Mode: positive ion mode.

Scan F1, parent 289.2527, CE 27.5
289.2526/1000 "C20H33O+ precursor"; 271.2421/379 "C20H31+ loss of H2O"; 233.0607/111
215.1800/102 "C16H23+ loss of C4H10O"; 201.1642/114 "C15H21+ loss of C5H12O"; 189.1650/111 "C14H21+"
187.1478/106 "C14H19+"; 175.1485/128 "C13H19+"; 163.1484/278 "C12H19+"
161.1327/195 "C12H17+"; 159.1171/138 "C12H15+"; 149.1328/256 "C11H17+"
147.1171/219 "C11H15+"; 145.1015/140 "C11H13+"; 135.1169/353 "C10H15+"
133.1013/238 "C10H13+"; 131.0854/81 "C10H11+"; 127.0392/465
123.1171/330 "C9H15+"; 121.1015/371 "C9H13+"; 119.0860/366 "C9H11+"
111.1174/247 "C8H15+"; 109.1016/527 "C8H13+"; 107.0860/616 "C8H11+"
105.0704/370 "C8H9+"; 97.1016/95 "C7H13+"; 95.0862/772 "C7H11+"
93.0705/442 "C7H9+"; 91.0550/177 "C7H7+"; 83.0862/138 "C6H11+"
81.0706/908 "C6H9+"; 79.0550/261 "C6H7+"; 69.0707/454 "C5H9+"
67.0551/307 "C5H7+"; 57.0707/77 "C4H9+"; 55.0552/226 "C4H7+"
Assignment: Ion formula C20H33O+; adduct and structure open.

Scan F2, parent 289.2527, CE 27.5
289.2524/282 "C20H33O+ precursor"; 271.2417/108 "C20H31+ loss of H2O"; 233.0805/175
215.1795/54 "C16H23+ loss of C4H10O"; 195.0292/139; 189.1638/81 "C14H21+"
183.0289/164; 177.0177/88; 165.0184/253
161.1327/85 "C12H17+"; 151.1120/60 "C10H15O+"; 149.1329/87 "C11H17+"
147.1169/108 "C11H15+"; 145.1015/79 "C11H13+"; 135.1169/93 "C10H15+"
133.1015/132 "C10H13+"; 131.0858/55 "C10H11+"; 127.0393/375
123.1172/221 "C9H15+"; 121.1016/156 "C9H13+"; 119.0859/135 "C9H11+"
111.0811/69 "C7H11O+"; 109.1016/324 "C8H13+"; 107.0860/176 "C8H11+"
105.0704/226 "C8H9+"; 97.1017/91 "C7H13+"; 95.0861/449 "C7H11+"
93.0705/291 "C7H9+"; 91.0549/132 "C7H7+"; 83.0863/166 "C6H11+"
81.0706/1000 "C6H9+"; 79.0550/210 "C6H7+"; 69.0707/243 "C5H9+"
67.0550/266 "C5H7+"; 57.0708/62 "C4H9+"; 55.0551/154 "C4H7+"
Assignment: Ion formula C20H33O+; adduct and structure open.

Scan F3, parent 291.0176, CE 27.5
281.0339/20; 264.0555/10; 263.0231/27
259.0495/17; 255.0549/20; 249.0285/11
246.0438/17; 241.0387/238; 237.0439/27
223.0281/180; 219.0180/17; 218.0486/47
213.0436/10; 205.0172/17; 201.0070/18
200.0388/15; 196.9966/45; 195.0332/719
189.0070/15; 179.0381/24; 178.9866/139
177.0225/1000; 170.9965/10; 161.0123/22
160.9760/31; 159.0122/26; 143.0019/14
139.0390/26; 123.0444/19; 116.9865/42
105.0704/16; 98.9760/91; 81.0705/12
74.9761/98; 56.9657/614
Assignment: Unassigned.

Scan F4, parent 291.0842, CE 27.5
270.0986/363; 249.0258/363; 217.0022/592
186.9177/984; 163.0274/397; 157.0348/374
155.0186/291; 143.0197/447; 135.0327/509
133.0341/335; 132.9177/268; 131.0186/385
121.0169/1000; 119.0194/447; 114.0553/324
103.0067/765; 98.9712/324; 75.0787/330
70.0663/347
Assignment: No confident match or formula.

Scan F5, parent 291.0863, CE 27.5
291.0862/54 "C15H15O6+ precursor"; 273.1267/106; 249.0759/15 "C13H13O5+ loss of C2H2O"
207.0654/71 "C11H11O4+ loss of C4H4O2"; 189.0547/22 "C11H9O3+"; 189.0072/45
179.0700/26 "C10H11O3+"; 170.9969/22; 169.0499/17 "C8H9O4+"
165.0549/148 "C9H9O3+"; 163.0392/20 "C9H7O3+"; 161.0598/75 "C10H9O2+"
158.0273/24; 156.0843/17; 151.0393/33 "C8H7O3+"
147.0443/228 "C9H7O2+"; 143.0492/34 "C10H7O+"; 139.0391/1000 "C7H7O3+"
128.9860/32; 123.0444/679 "C7H7O2+"; 119.0495/61 "C8H7O+"
116.9863/23; 116.0168/20; 111.0446/32 "C6H7O2+"
110.9756/33; 98.9759/83; 98.0971/20
95.0497/33 "C6H7O+"; 93.0341/15 "C6H5O+"; 91.0550/23 "C7H7+"
83.0499/18 "C5H7O+"; 81.0706/19; 68.9980/25 "C3HO2+"
67.0551/29 "C5H7+"; 56.9658/34; 55.0185/23 "C3H3O+"
Assignment: epicatechin, C15H14O6, [M+H]+, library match (level 2). SMILES Oc1cc(O)c2c(c1)OC(c1ccc(O)c(O)c1)C(O)C2 The spectrum does not separate it from 3`,4,4`,5,7-Pentahydroxyflavan (Oc1cc(O)c2c(c1)OC(c1ccc(O)c(O)c1)CC2O). Compound class: Phenylpropanoids and polyketides > Flavonoids.

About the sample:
Source given for the study: Rhynchosia volubilis
Acquired on: Q Exactive
Project: Reference metabolome of Rhynchosia volubilis, several tissues, redundant spectra removed
